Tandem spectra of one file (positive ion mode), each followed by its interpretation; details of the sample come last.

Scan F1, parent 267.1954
81.0705 27 C6H9+
93.0704 23 C7H9+
95.0497 52 C6H7O+
95.0861 22 C7H11+
97.0652 16 C6H9O+
107.0860 20 C8H11+
121.1015 19 C9H13+
133.1013 16 C10H13+
249.1850 100 C16H25O2+
267.1958 64 C16H27O3+ (precursor)
Interpretation: Ion formula C16H27O3+; adduct and structure open. Elutes at 546 s.

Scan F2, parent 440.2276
271.1334 43
313.1438 61 C19H21O4+
331.1546 49 C19H23O5+
345.1697 74
363.1817 50 C20H27O6+
373.1644 67
377.1963 44 C21H29O6+
391.1760 100 C21H27O7+
405.1880 61
423.2040 58 C22H31O8+
Interpretation: C22H34NO8+; most likely C22H30O8 as [M+NH4]+. No structure assigned. Elutes at 518 s.

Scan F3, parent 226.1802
81.0705 26 C6H9+
91.0548 55 C7H7+
95.0862 23 C7H11+
107.0862 25 C8H11+
121.1018 17 C9H13+
162.0075 26
163.1482 31 C12H19+
180.1751 72 C12H22N+
208.1703 16 C13H22NO+
226.1808 100 C13H24NO2+ (precursor)
Interpretation: Ion formula C13H24NO2+; adduct and structure open. Elutes at 549 s.

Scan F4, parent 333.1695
107.0859 43 C8H11+
171.1169 37 C13H15+
241.1223 42 C16H17O2+
255.1374 37
273.1489 49 C17H21O3+
287.1648 54 C18H23O3+
287.2004 41
315.1587 43
315.1961 51
333.1689 100 C19H25O5+ (precursor)
Interpretation: Ion formula C19H25O5+; adduct and structure open. Elutes at 545 s.

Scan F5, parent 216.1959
81.0705 19 C6H9+
83.0861 4 C6H11+
85.0654 3
93.0704 5 C7H9+
95.0861 6 C7H11+
107.0859 10 C8H11+
121.1014 8 C9H13+
123.1171 8 C9H15+
163.1482 15 C12H19+
199.1694 100 C12H23O2+
Interpretation: Ion formula C12H26NO2+; adduct and structure open. Likely class: Organooxygen compounds. Elutes at 521 s.

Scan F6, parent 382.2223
171.1380 69 C10H19O2+
187.1485 50 C14H19+
243.1743 100 C17H23O+
287.1645 46 C18H23O3+
315.1584 40
319.1909 37 C19H27O4+
333.1689 73
347.1859 46 C20H27O5+
350.2844 31
365.1963 43 C20H29O6+
Interpretation: C20H32NO6+; most likely C20H28O6 as [M+NH4]+. No structure assigned. Elutes at 549 s.

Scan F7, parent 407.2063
93.0705 72 C7H9+
145.1013 74 C11H13+
213.1273 72 C15H17O+
255.1391 70 C17H19O2+
269.1175 71
329.1754 83 C20H25O4+
357.1698 74 C21H25O5+
371.1849 71
389.1982 72 C22H29O6+
407.2081 100 C22H31O7+ (precursor)
Interpretation: C22H31O7+; most likely C22H30O7 as [M+H]+. No structure assigned. Likely class: Prenol lipids. Elutes at 507 s.

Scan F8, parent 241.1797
81.0705 11 C6H9+
95.0861 14 C7H11+
107.0860 9 C8H11+
145.1013 9 C11H13+
147.1169 30 C11H15+
163.1482 13 C12H19+
177.1639 24 C13H21+
187.1482 16 C14H19+
205.1588 17 C14H21O+
223.1694 100 C14H23O2+
Interpretation: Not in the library, but it fragments like FA 18:2;O offset by -56.0626 = -C4H8. Formula C14H24O3, [M+H]+. Most simply C4H8 fewer (shorter chain), position undetermined. The scaffold is a hypothesis. Elutes at 514 s.

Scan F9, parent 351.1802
171.1167 49 C13H15+
213.1277 50 C15H17O+
217.1223 43 C14H17O2+
231.1379 53 C15H19O2+
259.1333 100 C16H19O3+
273.1489 64 C17H21O3+
301.1439 44 C18H21O4+
319.1545 55 C18H23O5+
333.1700 67 C19H25O5+
351.1805 72 C19H27O6+ (precursor)
Interpretation: C19H27O6+; most likely C19H26O6 as [M+H]+. No structure assigned. Elutes at 514 s.

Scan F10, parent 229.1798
81.0705 33 C6H9+
93.0704 19 C7H9+
95.0860 81 C7H11+
97.1017 32 C7H13+
109.1015 87 C8H13+
121.1014 45 C9H13+
123.1171 20 C9H15+
165.1639 41 C12H21+
175.1482 52 C13H19+
229.1798 100 C13H25O3+ (precursor)
Interpretation: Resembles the [M+H-H2O]+ spectrum of Brassylic acid (O=C(O)CCCCCCCCCCCC(=O)O, m/z 227.1642); the precursor differs by +H2. That gives C13H25O3+. Reads as two more hydrogens (a reduced form). The link is tentative. Elutes at 554 s.

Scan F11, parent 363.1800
119.0858 35 C9H11+
225.1280 36 C16H17O+
243.1382 36 C16H19O2+
257.1542 48 C17H21O2+
285.1490 52 C18H21O3+
303.1594 42 C18H23O4+
317.1747 43
331.1544 39 C19H23O5+
345.1700 62 C20H25O5+
363.1801 100 C20H27O6+ (precursor)
Interpretation: Ion formula C20H27O6+; adduct and structure open. Elutes at 509 s.

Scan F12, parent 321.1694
159.1171 24 C12H15+
173.0962 23 C12H13O+
173.1326 24 C13H17+
201.0917 21 C13H13O2+
201.1274 23 C14H17O+
243.1381 22 C16H19O2+
261.1485 25 C16H21O3+
289.1445 23 C17H21O4+
303.1599 36 C18H23O4+
321.1693 100 C18H25O5+ (precursor)
Interpretation: Ion formula C18H25O5+; adduct and structure open. Elutes at 530 s.

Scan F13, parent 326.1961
127.0755 100 C7H11O2+
151.0754 38 C9H11O2+
153.0546 49 C8H9O3+
155.0702 30 C8H11O3+
157.0861 21 C8H13O3+
165.0550 27 C9H9O3+
207.1013 20 C12H15O3+
231.1021 22 C14H15O3+
263.1647 20 C16H23O3+
309.1698 31 C17H25O5+
Interpretation: C17H28NO5+; most likely C17H24O5 as [M+NH4]+. No structure assigned. Elutes at 551 s.

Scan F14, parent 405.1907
119.0859 23 C9H11+
133.1011 22 C10H13+
159.1169 22 C12H15+
171.1165 25 C13H15+
267.1385 28 C18H19O2+
327.1600 38 C20H23O4+
345.1698 22 C20H25O5+
359.1866 23 C21H27O5+
387.2221 30
405.1905 100 C22H29O7+ (precursor)
Interpretation: Ion formula C22H29O7+; adduct and structure open. Elutes at 512 s.

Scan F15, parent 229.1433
81.0706 32 C6H9+
91.0548 17 C7H7+
105.0704 20 C8H9+
119.0856 20 C9H11+
123.1172 24 C9H15+
147.1169 100 C11H15+
157.1013 17 C12H13+
165.1276 43 C11H17O+
175.1119 22 C12H15O+
229.1435 92 C12H21O4+ (precursor)
Interpretation: C12H20O4, [M+H]+: FA 12:2;O2 or an isomer (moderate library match). Elutes at 536 s.

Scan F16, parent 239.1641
81.0706 47 C6H9+
91.0548 34 C7H7+
93.0705 53 C7H9+
95.0861 77 C7H11+
109.1016 51 C8H13+
119.0858 87 C9H11+
123.0807 34 C8H11O+
133.1014 45 C10H13+
137.0963 44 C9H13O+
175.1483 100 C13H19+
Interpretation: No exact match. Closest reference: Brassylic acid, O=C(O)CCCCCCCCCCCC(=O)O ([M+H-H2O]+ 227.1642), shifted by +12.0000 (+C). Ion formula C14H23O3+. The formula is firmer than the structure. Elutes at 517 s.

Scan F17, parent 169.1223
81.0705 100 C6H9+
83.0862 24 C6H11+
91.0547 11 C7H7+
93.0704 19 C7H9+
95.0861 11 C7H11+
105.0703 13 C8H9+
109.1016 11 C8H13+
123.1170 45 C9H15+
124.1123 13
133.1013 21 C10H13+
Interpretation: Ion formula C10H17O2+; adduct and structure open. May be an in-source fragment. Elutes at 507 s.

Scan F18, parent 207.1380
95.0860 17 C7H11+
99.0445 17 C5H7O2+
105.0704 25 C8H9+
119.0858 43 C9H11+
123.0807 26 C8H11O+
133.1013 27 C10H13+
147.1169 24 C11H15+
161.1325 81 C12H17+
189.1274 29 C13H17O+
207.1380 100 C13H19O2+ (precursor)
Interpretation: Ion formula C13H19O2+; adduct and structure open. Elutes at 556 s.

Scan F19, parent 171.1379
81.0705 32 C6H9+
83.0861 29 C6H11+
93.0704 47 C7H9+
95.0860 47 C7H11+
97.0652 47 C6H9O+
107.0859 57 C8H11+
109.1015 26 C8H13+
111.1171 22 C8H15+
135.1169 100 C10H15+
153.1273 70 C10H17O+
Interpretation: C10H19O2+; most likely C10H18O2 as [M+H]+. No structure assigned. Elutes at 539 s.
Possible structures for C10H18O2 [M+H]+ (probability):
3-propan-2-ylheptane-2,6-dione, CC(=O)CCC(C(C)=O)C(C)C 0.11
delta-Decalactone, CCCCCC1CCCC(=O)O1 0.08
decane-2,9-dione, CC(=O)CCCCCCC(C)=O 0.04
other 0.77

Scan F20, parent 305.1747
157.1013 35 C12H13+
171.1168 34 C13H15+
179.0706 30 C10H11O3+
241.1593 29 C17H21O+
245.1166 47
245.1541 29 C16H21O2+
259.1700 73 C17H23O2+
273.1129 48
287.1648 49 C18H23O3+
305.1751 100 C18H25O4+ (precursor)
Interpretation: Ion formula C18H25O4+; adduct and structure open. Elutes at 542 s.

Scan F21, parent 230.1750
97.0653 8 C6H9O+
99.0809 26 C6H11O+
109.0652 8 C7H9O+
111.0808 6 C7H11O+
115.0757 5 C6H11O2+
127.0756 9 C7H11O2+
129.0912 10 C7H13O2+
141.0911 100 C8H13O2+
195.1382 5 C12H19O2+
213.1487 80 C12H21O3+
Interpretation: C12H24NO3+; most likely C12H20O3 as [M+NH4]+. No structure assigned. Elutes at 512 s.

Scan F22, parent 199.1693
81.0705 27 C6H9+
85.0654 51 C5H9O+
93.0704 14 C7H9+
95.0861 17 C7H11+
99.0809 15 C6H11O+
107.0859 29 C8H11+
109.1016 100 C8H13+
163.1481 26 C12H19+
181.1587 32 C12H21O+
199.1692 62 C12H23O2+ (precursor)
Interpretation: Ion formula C12H23O2+; adduct and structure open. Elutes at 540 s.

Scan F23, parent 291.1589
99.0810 62 C6H11O+
133.0649 23 C9H9O+
151.0756 29 C9H11O2+
161.0597 63 C10H9O2+
193.0860 100 C11H13O3+
231.1374 26
245.1536 26 C16H21O2+
273.1493 26 C17H21O3+
273.1856 39
291.1597 55 C17H23O4+ (precursor)
Interpretation: Ion formula C17H23O4+; adduct and structure open. Elutes at 533 s.

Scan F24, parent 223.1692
81.0705 23 C6H9+
105.0703 25 C8H9+
107.0859 26 C8H11+
123.0807 35 C8H11O+
133.1014 69 C10H13+
147.1171 31 C11H15+
149.1327 77 C11H17+
151.1119 47 C10H15O+
205.1588 36 C14H21O+
223.1690 100 C14H23O2+ (precursor)
Interpretation: Ion formula C14H23O2+; adduct and structure open. Elutes at 526 s.

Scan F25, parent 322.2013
119.0838 9
187.1119 7 C13H15O+
189.1276 4 C13H17O+
227.1429 8 C16H19O+
241.1588 7 C17H21O+
259.1694 4 C17H23O2+
269.1537 6 C18H21O2+
287.1642 100 C18H23O3+
305.1745 26
322.2024 12 C18H28NO4+ (precursor)
Interpretation: C18H28NO4+; most likely C18H24O4 as [M+NH4]+. No structure assigned. Elutes at 508 s.
Possible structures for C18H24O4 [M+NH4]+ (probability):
CC1=CC(=O)C(C)(CCC(=O)O)C2C3CC4CC12CC4(C)O3 0.14
CC(C=CC1(O)C(C)=C(C2CC2)C(=O)CC1(C)C)=CC(=O)O 0.13
C=CCC1=C(C)C(O)(C=CC(C)=CC(=O)O)C(C)(C)CC1=O 0.06
CC12CCC34CC3(CC(=O)O)C(=O)CCC4C1(C)CCC2=O 0.06
other 0.61

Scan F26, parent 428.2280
259.1333 46
273.1489 63
287.1649 45 C18H23O3+
301.1437 64 C18H21O4+
315.1593 60 C19H23O4+
319.1547 47 C18H23O5+
329.1379 44
333.1699 77 C19H25O5+
361.1645 87
379.1757 100 C20H27O7+
Interpretation: C21H34NO8+; most likely C21H30O8 as [M+NH4]+. No structure assigned. Elutes at 522 s.

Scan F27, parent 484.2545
101.0602 100 C5H9O2+
297.1486 21
315.1231 19
339.1585 21
357.1698 21 C21H25O5+
375.1425 21
417.1912 33 C23H29O7+
431.2071 20 C24H31O7+
435.2041 21 C23H31O8+
449.2178 21 C24H33O8+
Interpretation: C24H38NO9+; most likely C24H34O9 as [M+NH4]+. No structure assigned. Elutes at 521 s.

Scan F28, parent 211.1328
81.0705 43 C6H9+
91.0548 18 C7H7+
95.0861 19 C7H11+
105.0703 26 C8H9+
119.0858 25 C9H11+
123.1171 22 C9H15+
147.1169 65 C11H15+
157.1012 17 C12H13+
165.1275 21 C11H17O+
183.1380 100 C11H19O2+
Interpretation: Level 3: related to FA 12:2;O2, with -H2O (-18.0106 Da). Ion formula C12H19O3+. Treat the relationship as a lead only. Elutes at 536 s.

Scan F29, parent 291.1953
133.1013 9 C10H13+
175.1118 16 C12H15O+
203.1431 11 C14H19O+
211.1481 9 C16H19+
213.1637 12 C16H21+
229.1588 16 C16H21O+
231.1743 32 C16H23O+
255.1742 15 C18H23O+
273.1848 100 C18H25O2+
291.1951 36 C18H27O3+ (precursor)
Interpretation: C18H27O3+; most likely C18H26O3 as [M+H]+. No structure assigned. Elutes at 545 s.

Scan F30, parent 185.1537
81.0705 46 C6H9+
83.0861 69 C6H11+
84.9603 59
93.0704 50 C7H9+
97.0653 59 C6H9O+
97.1017 91 C7H13+
107.0859 64 C8H11+
109.1015 63 C8H13+
167.1431 80 C11H19O+
185.1535 100 C11H21O2+ (precursor)
Interpretation: C11H21O2+; most likely C11H20O2 as [M+H]+. No structure assigned. Elutes at 556 s.

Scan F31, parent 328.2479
81.0705 5
95.0496 10
95.0861 7
99.0808 6
123.0808 5 C8H11O+
140.1071 31 C8H14NO+
158.1176 100 C8H16NO2+
176.1282 42 C8H18NO3+
310.2379 14 C18H32NO3+
328.2490 30 C18H34NO4+ (precursor)
Interpretation: [M+H]+ of C18H33NO4; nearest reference CC(C)CC1NC(=O)CCCCCCCC(C)OC(=O)CC1O, or a close isomer. Elutes at 535 s.

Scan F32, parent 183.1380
81.0705 11 C6H9+
95.0861 10 C7H11+
109.0652 8 C7H9O+
113.9640 31
123.1171 5 C9H15+
127.0756 100 C7H11O2+
131.9744 11
137.1326 9 C10H17+
141.9588 6
183.1380 54 C11H19O2+ (precursor)
Interpretation: Ion formula C11H19O2+; adduct and structure open. Possibly an in-source product of F28. Elutes at 537 s.

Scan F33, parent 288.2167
95.0861 3
109.1016 4 C8H13+
113.0962 3
197.1532 4
207.1745 5 C14H23O+
211.1693 10 C13H23O2+
235.1693 35 C15H23O2+
239.1642 100 C14H23O3+
253.1797 5 C15H25O3+
271.1914 7 C15H27O4+
Interpretation: C15H30NO4+; most likely C15H26O4 as [M+NH4]+. No structure assigned. Elutes at 535 s.

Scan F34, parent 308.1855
99.0809 29 C6H11O+
133.0650 9 C9H9O+
151.0754 13 C9H11O2+
161.0598 30 C10H9O2+
185.0598 11
193.0861 100 C11H13O3+
201.1275 11 C14H17O+
203.0703 10
273.1487 13 C17H21O3+
291.1591 95 C17H23O4+
Interpretation: Ion formula C17H26NO4+; adduct and structure open. Elutes at 533 s.

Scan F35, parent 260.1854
81.0705 7 C6H9+
105.0702 6 C8H9+
147.1168 40 C11H15+
157.1011 6 C12H13+
165.1274 21 C11H17O+
175.1117 9 C12H15O+
193.1223 8 C12H17O2+
211.1327 12 C12H19O3+
229.1434 100 C12H21O4+
243.1590 8 C13H23O4+
Interpretation: C13H26NO4+; most likely C13H22O4 as [M+NH4]+. No structure assigned. Elutes at 535 s.

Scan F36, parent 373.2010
109.0652 47 C7H9O+
119.0856 20 C9H11+
123.0809 21 C8H11O+
171.1172 20 C13H15+
183.1166 20 C14H15+
197.1328 22 C15H17+
309.1854 29 C21H25O2+
327.1958 49 C21H27O3+
355.1912 28 C22H27O4+
373.2010 100 C22H29O5+ (precursor)
Interpretation: Ion formula C22H29O5+; adduct and structure open. Elutes at 552 s.

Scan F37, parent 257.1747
119.0858 9 C9H11+
123.0806 8 C8H11O+
133.1013 8 C10H13+
147.1167 6 C11H15+
161.1325 47 C12H17+
179.1430 12 C12H19O+
189.1274 14 C13H17O+
207.1380 100 C13H19O2+
225.1485 21 C13H21O3+
243.1590 19 C13H23O4+
Interpretation: C14H25O4+; most likely C14H24O4 as [M+H]+. No structure assigned. Elutes at 555 s.

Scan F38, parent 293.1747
145.1013 42 C11H13+
149.0964 48 C10H13O+
159.1169 47 C12H15+
187.1118 41 C13H15O+
229.1588 53 C16H21O+
233.1162 49
233.1529 40
247.1692 58 C16H23O2+
275.1644 71 C17H23O3+
293.1744 100 C17H25O4+ (precursor)
Interpretation: Ion formula C17H25O4+; adduct and structure open. Elutes at 541 s.

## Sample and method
Source given for the study: environmental samples
Instrument: Q Exactive
Preparation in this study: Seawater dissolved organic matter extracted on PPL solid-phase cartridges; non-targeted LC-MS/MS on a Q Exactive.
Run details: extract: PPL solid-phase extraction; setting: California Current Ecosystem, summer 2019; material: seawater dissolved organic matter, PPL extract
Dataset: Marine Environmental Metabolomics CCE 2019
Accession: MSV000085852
